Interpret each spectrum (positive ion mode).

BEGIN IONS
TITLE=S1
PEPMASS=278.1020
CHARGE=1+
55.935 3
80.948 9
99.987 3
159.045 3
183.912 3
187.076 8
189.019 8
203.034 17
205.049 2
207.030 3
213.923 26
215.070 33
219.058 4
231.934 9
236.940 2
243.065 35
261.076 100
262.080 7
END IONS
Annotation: Ion formula C14H16NO5+; adduct and structure open. Eluted at 231 s.
Peaks:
  187.076 C12H11O2+
  203.034 C11H7O4+
  215.070 C13H11O3+
  243.065 C14H11O4+
  261.076 C14H13O5+

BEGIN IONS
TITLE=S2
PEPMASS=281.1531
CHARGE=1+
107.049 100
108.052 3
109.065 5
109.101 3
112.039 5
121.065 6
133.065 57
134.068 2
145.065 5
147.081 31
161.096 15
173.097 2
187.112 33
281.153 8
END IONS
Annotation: Ion formula C19H21O2+; adduct and structure open. Eluted at 242 s.
Peaks:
  107.049 C7H7O+
  109.065 C7H9O+
  121.065 C8H9O+
  133.065 C9H9O+
  145.065 C10H9O+
  147.081 C10H11O+
  161.096 C11H13O+
  187.112 C13H15O+
  281.153 precursor

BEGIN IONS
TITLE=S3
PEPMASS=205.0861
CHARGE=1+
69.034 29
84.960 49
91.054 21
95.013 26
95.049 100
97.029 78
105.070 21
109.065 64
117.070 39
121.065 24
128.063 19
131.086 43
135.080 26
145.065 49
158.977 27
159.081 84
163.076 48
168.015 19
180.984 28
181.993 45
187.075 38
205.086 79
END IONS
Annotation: Ion formula C12H13O3+; adduct and structure open. Eluted at 214 s.
Peaks:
  69.034 C4H5O+
  91.054 C7H7+
  95.013 C5H3O2+
  95.049 C6H7O+
  97.029 C5H5O2+
  105.070 C8H9+
  109.065 C7H9O+
  117.070 C9H9+
  121.065 C8H9O+
  128.063 C10H8+•
  131.086 C10H11+
  135.080 C9H11O+
  145.065 C10H9O+
  159.081 C11H11O+
  163.076 C10H11O2+
  187.075 C12H11O2+
  205.086 precursor

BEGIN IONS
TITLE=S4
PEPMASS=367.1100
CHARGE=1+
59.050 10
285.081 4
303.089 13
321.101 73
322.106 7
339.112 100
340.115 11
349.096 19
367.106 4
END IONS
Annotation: Unknown. Eluted at 218 s.

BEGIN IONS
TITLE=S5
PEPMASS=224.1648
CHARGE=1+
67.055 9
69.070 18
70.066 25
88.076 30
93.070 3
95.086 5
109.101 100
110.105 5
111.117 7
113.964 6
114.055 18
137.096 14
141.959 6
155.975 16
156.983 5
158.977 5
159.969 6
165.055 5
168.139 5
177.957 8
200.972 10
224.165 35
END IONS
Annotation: Ion formula C13H22NO2+; adduct and structure open. Eluted at 233 s.
Peaks:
  67.055 C5H7+
  69.070 C5H9+
  70.066 C4H8N+
  88.076 C4H10NO+
  95.086 C7H11+
  109.101 C8H13+
  111.117 C8H15+
  114.055 C5H8NO2+
  137.096 C9H13O+
  168.139 C10H18NO+
  224.165 precursor

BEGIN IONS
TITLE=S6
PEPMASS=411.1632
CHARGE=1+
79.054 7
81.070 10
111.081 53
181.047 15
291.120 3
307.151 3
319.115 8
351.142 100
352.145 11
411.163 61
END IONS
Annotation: Ion C18H28NaO9+, likely [M+Na]+ of C18H28O9; structure open. Eluted at 221 s.
Peaks:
  79.054 C6H7+
  81.070 C6H9+
  111.081 C7H11O+
  181.047 C7H10NaO4+
  319.115 C15H20NaO6+
  351.142 C16H24NaO7+
  411.163 precursor

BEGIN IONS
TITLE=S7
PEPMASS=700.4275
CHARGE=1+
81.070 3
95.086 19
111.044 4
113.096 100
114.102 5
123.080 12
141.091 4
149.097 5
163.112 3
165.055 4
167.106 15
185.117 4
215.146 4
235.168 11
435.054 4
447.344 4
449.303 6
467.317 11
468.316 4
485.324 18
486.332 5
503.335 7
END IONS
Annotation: Ion C36H62NO12+, likely [M+NH4]+ of C36H58O12; structure open. Eluted at 237 s.
Peaks:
  95.086 C7H11+
  111.044 C6H7O2+
  113.096 C7H13O+
  123.080 C8H11O+
  141.091 C8H13O2+
  149.097 C10H13O+
  167.106 C10H15O2+
  468.316 C22H46NO9+
  503.335 C30H47O6+

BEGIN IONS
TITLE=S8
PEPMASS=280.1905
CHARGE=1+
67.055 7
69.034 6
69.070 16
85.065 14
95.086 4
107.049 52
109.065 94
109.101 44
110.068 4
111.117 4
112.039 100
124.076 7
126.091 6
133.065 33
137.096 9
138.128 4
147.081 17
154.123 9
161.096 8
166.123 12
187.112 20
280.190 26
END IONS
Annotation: Tentative composition C16H26NO3+. Eluted at 245 s.
Peaks:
  67.055 C5H7+
  69.034 C4H5O+
  69.070 C5H9+
  85.065 C5H9O+
  107.049 C7H7O+
  109.065 C7H9O+
  109.101 C8H13+
  111.117 C8H15+
  112.039 C5H6NO2+
  124.076 C7H10NO+
  126.091 C7H12NO+
  133.065 C9H9O+
  137.096 C9H13O+
  138.128 C9H16N+
  147.081 C10H11O+
  154.123 C9H16NO+
  161.096 C11H13O+
  166.123 C10H16NO+
  187.112 C13H15O+
  280.190 precursor

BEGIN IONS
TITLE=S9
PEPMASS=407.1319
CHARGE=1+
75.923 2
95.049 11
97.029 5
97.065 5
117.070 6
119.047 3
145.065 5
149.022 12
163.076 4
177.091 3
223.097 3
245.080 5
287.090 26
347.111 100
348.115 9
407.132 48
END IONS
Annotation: Level 3: related to the [M+Na]+ ion of [(E)-3-acetyloxy-6,7-dihydroxy-7-(6-oxo-2,3-dihydropyran-2-yl)hept-4-en-2-yl] acetate, CC(=O)OC(C)C(C=CC(O)C(O)C1CC=CC(=O)O1)OC(C)=O, with +C2H2O (+42.0106 Da). So [M+Na]+ of C18H24O9. Likely change: an acetyl group added. The formula is firmer than the structure. Eluted at 225 s.
Peaks:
  95.049 C6H7O+
  97.029 C5H5O2+
  97.065 C6H9O+
  117.070 C9H9+
  119.047 C6H8NaO+
  145.065 C10H9O+
  149.022 C6H6NaO3+
  163.076 C10H11O2+
  223.097 C12H15O4+
  245.080 C12H14NaO4+
  287.090 C14H16NaO5+
  347.111 C16H20NaO7+
  407.132 precursor

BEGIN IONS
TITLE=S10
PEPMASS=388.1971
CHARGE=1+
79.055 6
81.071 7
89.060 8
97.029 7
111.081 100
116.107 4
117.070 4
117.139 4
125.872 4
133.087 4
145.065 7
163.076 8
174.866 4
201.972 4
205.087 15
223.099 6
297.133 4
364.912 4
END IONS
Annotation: Ion C18H30NO8+, likely [M+NH4]+ of C18H26O8; structure open. Eluted at 216 s.
Structure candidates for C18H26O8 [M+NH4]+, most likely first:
  CCC(=O)OC(C=CC(OC)C(O)C1CC=CC(=O)O1)C(C)OC(C)=O (in silico) (0.17)
  CCC(=O)OC(C)C(C=CC(OC)C(O)C1CC=CC(=O)O1)OC(C)=O (in silico) (0.03)
  none of these (0.80)
Peaks:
  79.055 C6H7+
  81.071 C6H9+
  89.060 C4H9O2+
  97.029 C5H5O2+
  111.081 C7H11O+
  145.065 C10H9O+
  163.076 C10H11O2+
  297.133 C15H21O6+

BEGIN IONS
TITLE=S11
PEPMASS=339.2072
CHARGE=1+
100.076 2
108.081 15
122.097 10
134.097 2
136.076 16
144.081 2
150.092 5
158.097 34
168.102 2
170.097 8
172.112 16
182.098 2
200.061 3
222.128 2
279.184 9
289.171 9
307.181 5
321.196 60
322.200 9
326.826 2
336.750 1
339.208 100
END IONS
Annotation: Ion C21H27N2O2+, likely [M+H]+ of C21H26N2O2; structure open. Eluted at 221 s.
Structure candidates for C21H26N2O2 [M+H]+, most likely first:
  CC=C1CN2C3CC1C(C(O)OC)C2Cc1c3n(C)c2ccccc12 (in silico) (0.08)
  Cn1c2c(c3ccccc31)CCC1C(CO)C3CC2N1CC3=CCO (0.04)
  none of these (0.88)
Peaks:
  108.081 C7H10N+
  122.097 C8H12N+
  136.076 C8H10NO+
  150.092 C9H12NO+
  158.097 C11H12N+
  168.102 C9H14NO2+
  170.097 C12H12N+
  172.112 C12H14N+
  289.171 C20H21N2+
  307.181 C20H23N2O+
  321.196 C21H25N2O+
  339.208 precursor

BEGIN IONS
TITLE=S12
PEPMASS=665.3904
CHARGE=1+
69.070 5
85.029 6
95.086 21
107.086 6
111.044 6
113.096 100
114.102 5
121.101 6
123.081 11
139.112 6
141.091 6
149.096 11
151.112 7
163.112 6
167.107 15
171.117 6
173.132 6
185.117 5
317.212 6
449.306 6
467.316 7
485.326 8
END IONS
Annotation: Ion formula C36H57O11+; adduct and structure open. Eluted at 236 s.
Peaks:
  69.070 C5H9+
  85.029 C4H5O2+
  95.086 C7H11+
  107.086 C8H11+
  111.044 C6H7O2+
  113.096 C7H13O+
  121.101 C9H13+
  123.081 C8H11O+
  139.112 C9H15O+
  141.091 C8H13O2+
  149.096 C10H13O+
  151.112 C10H15O+
  163.112 C11H15O+
  167.107 C10H15O2+
  171.117 C13H15+
  173.132 C13H17+
  185.117 C10H17O3+
  317.212 C20H29O3+
  467.316 C30H43O4+
  485.326 C30H45O5+

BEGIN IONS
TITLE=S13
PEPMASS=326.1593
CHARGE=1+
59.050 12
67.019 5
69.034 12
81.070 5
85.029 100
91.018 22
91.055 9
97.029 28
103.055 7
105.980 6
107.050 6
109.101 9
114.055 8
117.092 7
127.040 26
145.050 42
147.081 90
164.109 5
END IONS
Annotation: Ion C16H24NO6+, likely [M+NH4]+ of C16H20O6; structure open. Eluted at 241 s.
Structure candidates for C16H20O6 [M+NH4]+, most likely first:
  4,6,8-Decatriynyl beta-glucopyranoside, CC#CC#CC#CCCCOC1OC(CO)C(O)C(O)C1O (0.46)
  none of these (0.54)
Peaks:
  59.050 C3H7O+
  67.019 C4H3O+
  69.034 C4H5O+
  81.070 C6H9+
  85.029 C4H5O2+
  91.055 C7H7+
  97.029 C5H5O2+
  103.055 C8H7+
  109.101 C8H13+
  117.092 C6H13O2+
  127.040 C6H7O3+
  145.050 C6H9O4+
  147.081 C10H11O+

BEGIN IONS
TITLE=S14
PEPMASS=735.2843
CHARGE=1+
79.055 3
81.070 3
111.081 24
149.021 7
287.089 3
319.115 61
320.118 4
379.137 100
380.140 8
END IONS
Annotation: Ion formula C34H48NaO16+; adduct and structure open. Eluted at 215 s.
Peaks:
  111.081 C7H11O+
  149.021 C6H6NaO3+
  319.115 C15H20NaO6+
  379.137 C17H24NaO8+

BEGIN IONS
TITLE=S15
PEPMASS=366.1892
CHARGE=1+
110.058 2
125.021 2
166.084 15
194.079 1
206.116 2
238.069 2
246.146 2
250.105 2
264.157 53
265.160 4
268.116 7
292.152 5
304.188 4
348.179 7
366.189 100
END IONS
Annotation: [M+Na]+, C17H29NO6, CCC=C(C)C(O)C(C)C(=O)NCC(=O)C(C)C(O)C(C)C(=O)O, 3-hydroxy-6-[[(E)-3-hydroxy-2,4-dimethylhept-4-enoyl]amino]-2,4-dimethyl-5-oxohexanoic acid [level 2] Isomers are not excluded. Eluted at 222 s.
Peaks:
  110.058 C4H9NNaO+
  125.021 C4H6NaO3+
  166.084 C7H13NNaO2+
  194.079 C8H13NNaO3+
  206.116 C10H17NNaO2+
  238.069 C9H13NNaO5+
  246.146 C13H21NNaO2+
  250.105 C11H17NNaO4+
  264.157 C13H23NNaO3+
  268.116 C11H19NNaO5+
  292.152 C14H23NNaO4+
  348.179 C17H27NNaO5+
  366.189 precursor

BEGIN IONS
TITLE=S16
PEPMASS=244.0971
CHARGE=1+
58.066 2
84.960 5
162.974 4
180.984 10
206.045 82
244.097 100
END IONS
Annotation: No confident match or formula. Eluted at 227 s.

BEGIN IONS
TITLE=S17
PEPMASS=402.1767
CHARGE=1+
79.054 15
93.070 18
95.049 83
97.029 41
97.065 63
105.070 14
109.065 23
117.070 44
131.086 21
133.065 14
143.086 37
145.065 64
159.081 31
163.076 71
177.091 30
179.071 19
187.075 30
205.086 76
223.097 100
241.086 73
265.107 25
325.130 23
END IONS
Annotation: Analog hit: [(E)-3-acetyloxy-6,7-dihydroxy-7-(6-oxo-2,3-dihydropyran-2-yl)hept-4-en-2-yl] acetate | CC(=O)OC(C)C(C=CC(O)C(O)C1CC=CC(=O)O1)OC(C)=O | [M+NH4]+ | delta +42.0106 | +C2H2O. That gives C18H24O9 ([M+NH4]+). The scaffold is a hypothesis. Eluted at 226 s.
Peaks:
  79.054 C6H7+
  93.070 C7H9+
  95.049 C6H7O+
  97.029 C5H5O2+
  97.065 C6H9O+
  105.070 C8H9+
  109.065 C7H9O+
  117.070 C9H9+
  131.086 C10H11+
  133.065 C9H9O+
  143.086 C11H11+
  145.065 C10H9O+
  159.081 C11H11O+
  163.076 C10H11O2+
  177.091 C11H13O2+
  179.071 C10H11O3+
  187.075 C12H11O2+
  205.086 C12H13O3+
  223.097 C12H15O4+
  265.107 C14H17O5+

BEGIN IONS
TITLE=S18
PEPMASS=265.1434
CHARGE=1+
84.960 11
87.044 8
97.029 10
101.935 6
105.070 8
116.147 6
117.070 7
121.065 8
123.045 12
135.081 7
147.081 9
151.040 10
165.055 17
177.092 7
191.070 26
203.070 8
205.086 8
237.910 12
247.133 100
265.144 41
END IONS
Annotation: Ion formula C15H21O4+; adduct and structure open. Eluted at 220 s.
Peaks:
  87.044 C4H7O2+
  97.029 C5H5O2+
  105.070 C8H9+
  117.070 C9H9+
  121.065 C8H9O+
  123.045 C7H7O2+
  135.081 C9H11O+
  147.081 C10H11O+
  151.040 C8H7O3+
  165.055 C9H9O3+
  191.070 C11H11O3+
  203.070 C12H11O3+
  205.086 C12H13O3+
  247.133 C15H19O3+
  265.144 precursor

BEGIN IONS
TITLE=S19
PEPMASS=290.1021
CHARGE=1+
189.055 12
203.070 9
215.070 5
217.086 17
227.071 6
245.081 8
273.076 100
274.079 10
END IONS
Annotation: Ion C15H16NO5+, likely [M+NH4]+ of C15H12O5; structure open. Eluted at 215 s.
Structure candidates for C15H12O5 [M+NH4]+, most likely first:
  7-methoxy-8-(3-methyl-5-oxo-2H-furan-4-yl)chromen-2-one, COc1ccc2ccc(=O)oc2c1C1=C(C)COC1=O (0.39)
  7-methoxy-8-(4-methyl-5-oxo-2H-furan-3-yl)chromen-2-one, COc1ccc2ccc(=O)oc2c1C1=C(C)C(=O)OC1 (0.18)
  7-methoxy-6-(4-methyl-5-oxo-2H-furan-2-yl)chromen-2-one, COc1cc2oc(=O)ccc2cc1C1C=C(C)C(=O)O1 (0.04)
  none of these (0.39)
Peaks:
  189.055 C11H9O3+
  203.070 C12H11O3+
  215.070 C13H11O3+
  217.086 C13H13O3+
  227.071 C14H11O3+
  245.081 C14H13O4+
  273.076 C15H13O5+

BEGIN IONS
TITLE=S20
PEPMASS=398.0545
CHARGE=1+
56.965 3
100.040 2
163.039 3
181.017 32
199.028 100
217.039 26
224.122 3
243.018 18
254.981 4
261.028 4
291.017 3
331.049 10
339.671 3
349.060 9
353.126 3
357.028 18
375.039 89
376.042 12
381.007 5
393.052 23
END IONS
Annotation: Unassigned. Eluted at 245 s.

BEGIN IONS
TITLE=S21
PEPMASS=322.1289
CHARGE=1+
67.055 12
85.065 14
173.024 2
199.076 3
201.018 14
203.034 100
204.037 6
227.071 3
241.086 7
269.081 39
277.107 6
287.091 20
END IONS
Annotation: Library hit: Heraclenol; C16H16O6; [M+NH4]+; CC(C)(O)C(O)COc1c2occc2cc2ccc(=O)oc12. The spectrum does not separate it from Oxypeucedanin (CC(C)(O)C(O)COc1c2ccoc2cc2oc(=O)ccc12). Eluted at 224 s.
Peaks:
  67.055 C5H7+
  85.065 C5H9O+
  199.076 C13H11O2+
  203.034 C11H7O4+
  227.071 C14H11O3+
  241.086 C15H13O3+
  269.081 C16H13O4+
  287.091 C16H15O5+

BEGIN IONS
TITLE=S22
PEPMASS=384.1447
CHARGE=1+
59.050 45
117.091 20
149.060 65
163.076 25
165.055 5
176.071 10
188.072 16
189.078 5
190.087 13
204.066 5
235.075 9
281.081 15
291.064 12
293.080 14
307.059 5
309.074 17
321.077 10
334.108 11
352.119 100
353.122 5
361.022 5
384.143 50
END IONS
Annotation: Ion C21H22NO6+, likely [M+H]+ of C21H21NO6; structure open. Eluted at 232 s.
Structure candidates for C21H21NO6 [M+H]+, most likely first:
  COC1OC(C2c3cc4c(cc3CCN2C)OCO4)c2ccc3c(c21)OCO3 (0.11)
  COC1OC2(Cc3ccc4c(c31)OCO4)c1cc3c(cc1CCN2C)OCO3 (0.09)
  Rhoeadine, COC1OC2c3cc4c(cc3CCN(C)C2c2ccc3c(c21)OCO3)OCO4 (0.07)
  none of these (0.73)
Peaks:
  59.050 C3H7O+
  117.091 C6H13O2+
  149.060 C9H9O2+
  163.076 C10H11O2+
  165.055 C9H9O3+
  176.071 C10H10NO2+
  188.072 C11H10NO2+
  190.087 C11H12NO2+
  204.066 C11H10NO3+
  235.075 C16H11O2+
  281.081 C17H13O4+
  321.077 C19H13O5+
  334.108 C20H16NO4+
  352.119 C20H18NO5+
  384.143 precursor

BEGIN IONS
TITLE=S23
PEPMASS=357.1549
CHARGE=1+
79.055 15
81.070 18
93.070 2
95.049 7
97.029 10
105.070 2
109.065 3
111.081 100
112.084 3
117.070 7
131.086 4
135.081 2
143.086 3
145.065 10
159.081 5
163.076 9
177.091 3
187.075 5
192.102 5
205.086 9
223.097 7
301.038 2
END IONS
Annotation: Tentative: [(E)-3-acetyloxy-7-hydroxy-6-methoxy-7-(6-oxo-2,3-dihydropyran-2-yl)hept-4-en-2-yl] acetate (C17H24O8, [M+H]+), COC(C=CC(OC(C)=O)C(C)OC(C)=O)C(O)C1CC=CC(=O)O1, or a close isomer. Eluted at 215 s.
Peaks:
  79.055 C6H7+
  81.070 C6H9+
  95.049 C6H7O+
  97.029 C5H5O2+
  105.070 C8H9+
  111.081 C7H11O+
  117.070 C9H9+
  131.086 C10H11+
  135.081 C9H11O+
  143.086 C11H11+
  145.065 C10H9O+
  159.081 C11H11O+
  163.076 C10H11O2+
  187.075 C12H11O2+
  205.086 C12H13O3+
  223.097 C12H15O4+

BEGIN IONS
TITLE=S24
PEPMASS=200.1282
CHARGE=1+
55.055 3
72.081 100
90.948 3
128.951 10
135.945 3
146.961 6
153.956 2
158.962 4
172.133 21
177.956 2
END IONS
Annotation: Ion formula C10H18NO3+; adduct and structure open. Eluted at 242 s.
Peaks:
  72.081 C4H10N+
  172.133 C9H18NO2+

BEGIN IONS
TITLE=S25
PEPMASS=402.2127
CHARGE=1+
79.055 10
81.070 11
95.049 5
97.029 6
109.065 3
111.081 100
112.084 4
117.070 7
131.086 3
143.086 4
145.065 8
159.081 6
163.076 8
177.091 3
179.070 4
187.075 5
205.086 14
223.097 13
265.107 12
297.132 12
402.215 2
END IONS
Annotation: Level 3: related to the [M+NH4]+ ion of [(E)-3-acetyloxy-7-hydroxy-6-methoxy-7-(6-oxo-2,3-dihydropyran-2-yl)hept-4-en-2-yl] acetate, COC(C=CC(OC(C)=O)C(C)OC(C)=O)C(O)C1CC=CC(=O)O1, with +C2H4 (+28.0313 Da). So [M+NH4]+ of C19H28O8. The formula is firmer than the structure. Eluted at 215 s.
Peaks:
  79.055 C6H7+
  81.070 C6H9+
  95.049 C6H7O+
  97.029 C5H5O2+
  109.065 C7H9O+
  111.081 C7H11O+
  117.070 C9H9+
  131.086 C10H11+
  143.086 C11H11+
  145.065 C10H9O+
  159.081 C11H11O+
  163.076 C10H11O2+
  177.091 C11H13O2+
  179.070 C10H11O3+
  187.075 C12H11O2+
  205.086 C12H13O3+
  223.097 C12H15O4+
  402.215 precursor

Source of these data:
Instrument: Q-Exactive plus
This injection: method: MS1 resolution 35K, TOP4; material: NIH standard mixture; run type: standard; dose: concentration level 1
Project: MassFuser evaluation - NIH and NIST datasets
